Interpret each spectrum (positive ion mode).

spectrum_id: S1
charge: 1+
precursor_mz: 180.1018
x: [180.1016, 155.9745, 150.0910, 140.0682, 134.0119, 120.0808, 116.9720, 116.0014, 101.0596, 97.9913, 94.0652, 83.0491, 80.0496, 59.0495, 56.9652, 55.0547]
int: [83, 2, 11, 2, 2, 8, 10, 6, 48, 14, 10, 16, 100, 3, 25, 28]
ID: The ion is C10H14NO2+. tR 2.4 min.
Peak assignments: m/z 55.0547 C4H7+; m/z 80.0496 C5H6N+; m/z 83.0491 C5H7O+ (C5H7NO lost); m/z 94.0652 C6H8N+ (C4H6O2 lost); m/z 101.0596 C5H9O2+ (C5H5N lost); m/z 120.0808 C8H10N+ (C2H4O2 lost); m/z 150.0910 C9H12NO+ (CH2O lost); m/z 180.1016 C10H14NO2+ precursor
Structure candidates for C10H14NO2 [M]+, most likely first: carboxybutylpyridinium, O=C(O)CCCC[n+]1ccccc1: 0.29; none of these: 0.71

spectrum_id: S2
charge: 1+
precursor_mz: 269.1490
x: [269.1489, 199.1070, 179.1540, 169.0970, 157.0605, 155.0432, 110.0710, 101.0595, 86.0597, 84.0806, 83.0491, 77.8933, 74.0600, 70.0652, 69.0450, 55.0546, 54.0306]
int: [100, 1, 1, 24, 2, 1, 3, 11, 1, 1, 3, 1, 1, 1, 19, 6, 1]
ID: Tentative composition C13H21N2O4+. Another ion of the same compound would help confirm this. tR 0.5 min.
Peak assignments: m/z 55.0546 C4H7+; m/z 69.0450 C3H5N2+; m/z 83.0491 C5H7O+; m/z 84.0806 C5H10N+; m/z 86.0597 C4H8NO+; m/z 101.0595 C5H9O2+; m/z 157.0605 C6H9N2O3+; m/z 169.0970 C8H13N2O2+; m/z 199.1070 C9H15N2O3+ (C4H6O lost); m/z 269.1489 C13H21N2O4+ precursor

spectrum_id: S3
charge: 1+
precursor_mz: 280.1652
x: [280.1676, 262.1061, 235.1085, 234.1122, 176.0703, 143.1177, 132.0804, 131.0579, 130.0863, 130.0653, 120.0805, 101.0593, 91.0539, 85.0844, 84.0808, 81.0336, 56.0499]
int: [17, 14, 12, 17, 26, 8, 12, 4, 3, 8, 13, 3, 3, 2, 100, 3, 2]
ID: The ion is C14H22N3O3+. tR 0.5 min.
Peak assignments: m/z 84.0808 C5H10N+; m/z 120.0805 C8H10N+; m/z 130.0653 C9H8N+; m/z 132.0804 C9H10N+; m/z 143.1177 C7H15N2O+; m/z 176.0703 C10H10NO2+; m/z 234.1122 C13H16NO3+ (CH6N2 lost); m/z 280.1676 C14H22N3O3+ precursor

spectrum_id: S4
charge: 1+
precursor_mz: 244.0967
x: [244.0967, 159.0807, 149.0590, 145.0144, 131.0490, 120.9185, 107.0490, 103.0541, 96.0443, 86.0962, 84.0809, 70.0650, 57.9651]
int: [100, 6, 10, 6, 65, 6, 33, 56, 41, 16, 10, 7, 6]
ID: The ion is C14H14NO3+. tR 2.2 min.
Peak assignments: m/z 70.0650 C4H8N+; m/z 96.0443 C5H6NO+; m/z 103.0541 C8H7+; m/z 107.0490 C7H7O+; m/z 131.0490 C9H7O+; m/z 149.0590 C9H9O2+ (C5H5NO lost); m/z 159.0807 C11H11O+ (C3H3NO2 lost); m/z 244.0967 C14H14NO3+ precursor
Structure candidates for C14H14NO3 [M]+, most likely first: 2-(3-hydroxypyridin-1-ium-1-yl)-3-phenylpropanoate, O=C(O)C(Cc1ccccc1)[n+]1cccc(O)c1: 0.30; none of these: 0.70

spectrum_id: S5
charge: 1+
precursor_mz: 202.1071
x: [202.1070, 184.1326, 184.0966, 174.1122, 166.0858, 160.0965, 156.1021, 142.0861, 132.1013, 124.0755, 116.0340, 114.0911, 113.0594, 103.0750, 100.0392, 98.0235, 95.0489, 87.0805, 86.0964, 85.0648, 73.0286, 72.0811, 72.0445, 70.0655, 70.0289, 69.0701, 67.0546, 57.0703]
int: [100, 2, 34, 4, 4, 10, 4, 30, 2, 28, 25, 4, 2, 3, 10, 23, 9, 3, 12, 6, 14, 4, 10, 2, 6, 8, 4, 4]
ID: The ion is C9H16NO4+. Likely class: Organooxygen compounds. tR 0.5 min.
Peak assignments: m/z 57.0703 C4H9+; m/z 67.0546 C5H7+; m/z 69.0701 C5H9+; m/z 70.0289 C3H4NO+; m/z 70.0655 C4H8N+; m/z 72.0445 C3H6NO+; m/z 72.0811 C4H10N+; m/z 73.0286 C3H5O2+; m/z 85.0648 C5H9O+; m/z 86.0964 C5H12N+; m/z 87.0805 C5H11O+; m/z 95.0489 C6H7O+; m/z 98.0235 C4H4NO2+; m/z 100.0392 C4H6NO2+; m/z 103.0750 C5H11O2+ (C4H5NO2 lost); m/z 113.0594 C6H9O2+ (C3H7NO2 lost); m/z 114.0911 C6H12NO+ (C3H4O3 lost); m/z 116.0340 C4H6NO3+ (C5H10O lost); m/z 124.0755 C7H10NO+ (C2H6O3 lost); m/z 132.1013 C6H14NO2+ (C3H2O2 lost); m/z 142.0861 C7H12NO2+ (C2H4O2 lost); m/z 156.1021 C8H14NO2+ (CH2O2 lost); m/z 160.0965 C7H14NO3+ (C2H2O lost); m/z 166.0858 C9H12NO2+ (2 H2O lost); m/z 174.1122 C8H16NO3+ (CO lost); m/z 184.0966 C9H14NO3+ (H2O lost); m/z 202.1070 C9H16NO4+ precursor

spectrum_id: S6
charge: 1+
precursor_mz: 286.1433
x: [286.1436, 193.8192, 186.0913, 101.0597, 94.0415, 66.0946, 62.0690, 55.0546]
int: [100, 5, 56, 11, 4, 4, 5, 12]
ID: The ion is C17H20NO3+. tR 2.2 min.
Peak assignments: m/z 55.0546 C4H7+; m/z 101.0597 C5H9O2+; m/z 186.0913 C12H12NO+; m/z 286.1436 C17H20NO3+ precursor

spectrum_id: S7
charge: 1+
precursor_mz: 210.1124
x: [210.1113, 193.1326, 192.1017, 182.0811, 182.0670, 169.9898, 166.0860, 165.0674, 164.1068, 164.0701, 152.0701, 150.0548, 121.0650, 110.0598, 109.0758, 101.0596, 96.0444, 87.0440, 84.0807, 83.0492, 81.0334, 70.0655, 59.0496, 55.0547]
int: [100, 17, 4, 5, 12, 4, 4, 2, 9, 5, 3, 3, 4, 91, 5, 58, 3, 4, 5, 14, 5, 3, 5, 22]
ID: The ion is C11H16NO3+. tR 0.5 min.
Peak assignments: m/z 55.0547 C4H7+; m/z 59.0496 C3H7O+; m/z 81.0334 C5H5O+; m/z 83.0492 C5H7O+; m/z 84.0807 C5H10N+; m/z 101.0596 C5H9O2+; m/z 110.0598 C6H8NO+; m/z 121.0650 C8H9O+ (C3H7NO2 lost); m/z 164.0701 C9H10NO2+ (C2H6O lost); m/z 164.1068 C10H14NO+ (CH2O2 lost); m/z 182.0811 C9H12NO3+ (C2H4 lost); m/z 210.1113 C11H16NO3+ precursor

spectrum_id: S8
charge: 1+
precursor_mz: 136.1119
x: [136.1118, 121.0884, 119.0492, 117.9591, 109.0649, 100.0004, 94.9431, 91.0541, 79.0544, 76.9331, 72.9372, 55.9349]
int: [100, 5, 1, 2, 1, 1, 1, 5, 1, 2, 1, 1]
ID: The ion is C9H14N+. tR 1.0 min.
Peak assignments: m/z 79.0544 C6H7+ (C3H7N lost); m/z 91.0541 C7H7+ (C2H7N lost); m/z 121.0884 C8H11N+•; m/z 136.1118 C9H14N+ precursor

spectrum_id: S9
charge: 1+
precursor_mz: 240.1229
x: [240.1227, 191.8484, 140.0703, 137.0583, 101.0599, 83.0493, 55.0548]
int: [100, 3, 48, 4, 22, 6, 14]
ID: The ion is C12H18NO4+. tR 1.2 min.
Peak assignments: m/z 55.0548 C4H7+; m/z 83.0493 C5H7O+; m/z 101.0599 C5H9O2+; m/z 140.0703 C7H10NO2+; m/z 240.1227 C12H18NO4+ precursor
Structure candidates for C12H17NO4 [M+H]+, most likely first: CCc1c(O)c(=O)ccn1CCCCC(=O)O (in silico): 0.17; none of these: 0.83

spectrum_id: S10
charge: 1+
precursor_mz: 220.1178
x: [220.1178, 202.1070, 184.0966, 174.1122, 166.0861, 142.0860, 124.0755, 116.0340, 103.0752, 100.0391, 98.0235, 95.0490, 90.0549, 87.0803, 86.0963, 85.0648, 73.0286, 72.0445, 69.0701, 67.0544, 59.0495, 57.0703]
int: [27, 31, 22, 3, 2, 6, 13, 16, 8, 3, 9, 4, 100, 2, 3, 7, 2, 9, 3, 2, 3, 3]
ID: [M+H]+, C9H17NO5, CC(C)(CO)C(O)C(O)=NCCC(=O)O, pantothenic acid [level 2]. tR 0.5 min.
Peak assignments: m/z 57.0703 C4H9+; m/z 59.0495 C3H7O+; m/z 67.0544 C5H7+; m/z 69.0701 C5H9+; m/z 72.0445 C3H6NO+; m/z 73.0286 C3H5O2+; m/z 85.0648 C5H9O+; m/z 86.0963 C5H12N+; m/z 87.0803 C5H11O+; m/z 90.0549 C3H8NO2+; m/z 95.0490 C6H7O+; m/z 98.0235 C4H4NO2+; m/z 100.0391 C4H6NO2+; m/z 103.0752 C5H11O2+ (*C(O)C(C)(C)CO); m/z 116.0340 C4H6NO3+ (*C(O)=NCCC(=O)O); m/z 124.0755 C7H10NO+ (C2H8O4 lost); m/z 142.0860 C7H12NO2+ (C2H6O3 lost); m/z 166.0861 C9H12NO2+ (3 H2O lost); m/z 174.1122 C8H16NO3+ (CH2O2 lost); m/z 184.0966 C9H14NO3+ (2 H2O lost); m/z 202.1070 C9H16NO4+ (H2O lost); m/z 220.1178 C9H18NO5+ precursor

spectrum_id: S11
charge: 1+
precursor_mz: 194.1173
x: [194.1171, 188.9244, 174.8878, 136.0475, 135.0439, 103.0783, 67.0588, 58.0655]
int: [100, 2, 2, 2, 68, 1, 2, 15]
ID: The ion is C11H16NO2+. tR 0.6 min.
Peak assignments: m/z 58.0655 C3H8N+; m/z 135.0439 C8H7O2+ (C3H9N lost); m/z 194.1171 C11H16NO2+ precursor
Structure candidates for C11H16NO2 [M]+, most likely first: (4-carboxyphenyl)methyl-trimethylazanium, C[N+](C)(C)Cc1ccc(C(=O)O)cc1: 0.15; C[N+](C)(C)CC(=O)c1ccc(O)cc1 (in silico): 0.07; none of these: 0.78

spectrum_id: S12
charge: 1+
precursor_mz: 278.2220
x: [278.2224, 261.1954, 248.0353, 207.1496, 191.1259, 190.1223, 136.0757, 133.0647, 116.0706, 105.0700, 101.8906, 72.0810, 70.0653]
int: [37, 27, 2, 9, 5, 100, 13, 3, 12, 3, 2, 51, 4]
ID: Ion C16H28N3O+, likely [M+H]+ of C16H27N3O; structure open. tR 0.6 min.
Peak assignments: m/z 72.0810 C4H10N+; m/z 136.0757 C8H10NO+; m/z 190.1223 C12H16NO+ (C4H12N2 lost); m/z 207.1496 C12H19N2O+ (C4H9N lost); m/z 261.1954 C16H25N2O+ (NH3 lost); m/z 278.2224 C16H28N3O+ precursor
Structure candidates for C16H27N3O [M+H]+, most likely first: NCCCCNCCCNC(=O)CCc1ccccc1 (in silico): 0.14; CCc1ccc(C(=O)NCCCNCCCCN)cc1 (in silico): 0.05; NCCCNCCCCNC(=O)CCc1ccccc1 (in silico): 0.03; none of these: 0.78

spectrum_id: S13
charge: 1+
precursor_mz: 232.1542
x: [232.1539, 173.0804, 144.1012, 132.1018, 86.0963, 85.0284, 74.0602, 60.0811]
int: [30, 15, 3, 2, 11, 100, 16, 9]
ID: Level 3: CAR 4:0 | C11H21NO4 | [M+H]+. Branching and the place of the chain on the backbone are not determined. tR 0.6 min.
Peak assignments: m/z 60.0811 C3H10N+; m/z 74.0602 C3H8NO+; m/z 85.0284 C4H5O2+; m/z 86.0963 C5H12N+; m/z 173.0804 C8H13O4+ (C3H9N lost); m/z 232.1539 C11H22NO4+ precursor

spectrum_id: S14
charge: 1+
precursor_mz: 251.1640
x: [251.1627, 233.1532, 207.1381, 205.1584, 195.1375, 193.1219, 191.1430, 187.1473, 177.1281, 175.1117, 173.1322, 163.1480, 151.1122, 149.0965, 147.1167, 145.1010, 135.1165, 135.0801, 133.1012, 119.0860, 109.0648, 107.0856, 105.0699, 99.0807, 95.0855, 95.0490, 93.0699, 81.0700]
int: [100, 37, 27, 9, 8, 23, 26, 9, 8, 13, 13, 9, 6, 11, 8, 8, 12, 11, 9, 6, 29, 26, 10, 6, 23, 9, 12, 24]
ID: The ion is C15H23O3+. tR 2.4 min.
Peak assignments: m/z 81.0700 C6H9+; m/z 93.0699 C7H9+; m/z 95.0490 C6H7O+; m/z 95.0855 C7H11+; m/z 99.0807 C6H11O+; m/z 105.0699 C8H9+; m/z 107.0856 C8H11+; m/z 109.0648 C7H9O+; m/z 119.0860 C9H11+; m/z 133.1012 C10H13+; m/z 135.0801 C9H11O+; m/z 135.1165 C10H15+; m/z 145.1010 C11H13+; m/z 147.1167 C11H15+; m/z 149.0965 C10H13O+; m/z 151.1122 C10H15O+; m/z 163.1480 C12H19+ (C3H4O3 lost); m/z 173.1322 C13H17+ (C2H6O3 lost); m/z 175.1117 C12H15O+ (C3H8O2 lost); m/z 177.1281 C12H17O+ (C3H6O2 lost); m/z 187.1473 C14H19+ (CH2O2 + H2O lost); m/z 191.1430 C13H19O+ (C2H4O2 lost); m/z 193.1219 C12H17O2+ (C3H6O lost); m/z 195.1375 C12H19O2+ (C3H4O lost); m/z 205.1584 C14H21O+ (CH2O2 lost); m/z 207.1381 C13H19O2+ (C2H4O lost); m/z 233.1532 C15H21O2+ (H2O lost); m/z 251.1627 C15H23O3+ precursor

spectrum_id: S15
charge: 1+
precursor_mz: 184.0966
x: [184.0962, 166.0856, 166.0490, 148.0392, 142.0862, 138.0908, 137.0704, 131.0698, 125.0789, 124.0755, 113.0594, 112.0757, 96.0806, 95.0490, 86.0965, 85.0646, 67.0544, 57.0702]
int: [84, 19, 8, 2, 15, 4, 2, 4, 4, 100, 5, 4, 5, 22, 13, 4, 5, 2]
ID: The ion is C9H14NO3+. tR 0.5 min.
Peak assignments: m/z 67.0544 C5H7+; m/z 86.0965 C5H12N+ (C4H2O3 lost); m/z 95.0490 C6H7O+ (C3H7NO2 lost); m/z 96.0806 C6H10N+ (C3H4O3 lost); m/z 113.0594 C6H9O2+ (C3H5NO lost); m/z 124.0755 C7H10NO+ (C2H4O2 lost); m/z 131.0698 C6H11O3+ (C3H3N lost); m/z 142.0862 C7H12NO2+ (C2H2O lost); m/z 166.0856 C9H12NO2+ (H2O lost); m/z 184.0962 C9H14NO3+ precursor

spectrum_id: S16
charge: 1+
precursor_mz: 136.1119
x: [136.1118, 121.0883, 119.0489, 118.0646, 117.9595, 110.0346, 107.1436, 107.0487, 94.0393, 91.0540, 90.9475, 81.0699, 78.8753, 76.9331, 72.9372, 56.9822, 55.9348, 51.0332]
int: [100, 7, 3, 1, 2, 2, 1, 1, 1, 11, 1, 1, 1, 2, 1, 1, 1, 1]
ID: The ion is C9H14N+. tR 0.7 min.
Peak assignments: m/z 81.0699 C6H9+ (C3H5N lost); m/z 91.0540 C7H7+ (C2H7N lost); m/z 121.0883 C8H11N+•; m/z 136.1118 C9H14N+ precursor

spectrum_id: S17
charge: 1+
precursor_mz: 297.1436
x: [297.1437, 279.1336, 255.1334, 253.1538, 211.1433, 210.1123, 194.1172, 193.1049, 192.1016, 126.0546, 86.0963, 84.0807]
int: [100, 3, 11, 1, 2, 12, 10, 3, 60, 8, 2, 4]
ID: Ion C14H21N2O5+, likely [M+H]+ of C14H20N2O5; structure open. tR 0.5 min.
Peak assignments: m/z 84.0807 C5H10N+; m/z 86.0963 C5H12N+; m/z 126.0546 C6H8NO2+; m/z 192.1016 C11H14NO2+; m/z 194.1172 C11H16NO2+; m/z 210.1123 C11H16NO3+ (C3H5NO2 lost); m/z 211.1433 C11H19N2O2+ (C3H2O3 lost); m/z 255.1334 C12H19N2O4+ (C2H2O lost); m/z 279.1336 C14H19N2O4+ (H2O lost); m/z 297.1437 C14H21N2O5+ precursor
Structure candidates for C14H20N2O5 [M+H]+, most likely first: CC(=O)NC(CCCCn1cc(O)c(=O)cc1C)C(=O)O (in silico): 0.10; CC(=O)NC(CCCCn1ccc(=O)c(O)c1C)C(=O)O (in silico): 0.05; CC(=O)NC(CCCCNCC(=O)c1ccco1)C(=O)O (in silico): 0.03; none of these: 0.82

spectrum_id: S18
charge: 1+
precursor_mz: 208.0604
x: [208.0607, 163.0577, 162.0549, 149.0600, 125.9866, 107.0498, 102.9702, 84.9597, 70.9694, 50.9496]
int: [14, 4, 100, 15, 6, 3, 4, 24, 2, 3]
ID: Ion C10H10NO4+, likely [M+H]+ of C10H9NO4; structure open. tR 2.0 min.
Peak assignments: m/z 149.0600 C9H9O2+ (CHNO2 lost); m/z 162.0549 C9H8NO2+ (CH2O2 lost); m/z 208.0607 C10H10NO4+ precursor

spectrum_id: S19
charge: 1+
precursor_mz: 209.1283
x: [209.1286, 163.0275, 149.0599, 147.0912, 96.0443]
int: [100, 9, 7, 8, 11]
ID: The ion is C11H17N2O2+. tR 1.2 min.
Peak assignments: m/z 96.0443 C5H6NO+; m/z 147.0912 C9H11N2+ (C2H6O2 lost); m/z 149.0599 C9H9O2+ (C2H8N2 lost); m/z 209.1286 C11H17N2O2+ precursor

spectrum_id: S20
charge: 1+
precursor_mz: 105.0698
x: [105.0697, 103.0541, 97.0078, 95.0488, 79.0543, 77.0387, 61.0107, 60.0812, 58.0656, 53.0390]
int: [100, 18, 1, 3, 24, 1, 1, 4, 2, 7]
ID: The ion is C8H9+. tR 0.7 min.
Peak assignments: m/z 53.0390 C4H5+ (C4H4 lost); m/z 79.0543 C6H7+ (C2H2 lost); m/z 105.0697 C8H9+ precursor

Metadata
Source: Rattus
Instrument: Q Exactive
Preparation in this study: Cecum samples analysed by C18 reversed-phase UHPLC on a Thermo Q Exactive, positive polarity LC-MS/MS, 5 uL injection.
Material: cecum
Method: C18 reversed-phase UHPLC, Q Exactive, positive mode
Dataset: SEED - Rat Cecum
Keywords: SEED, CMI, rat, cecum
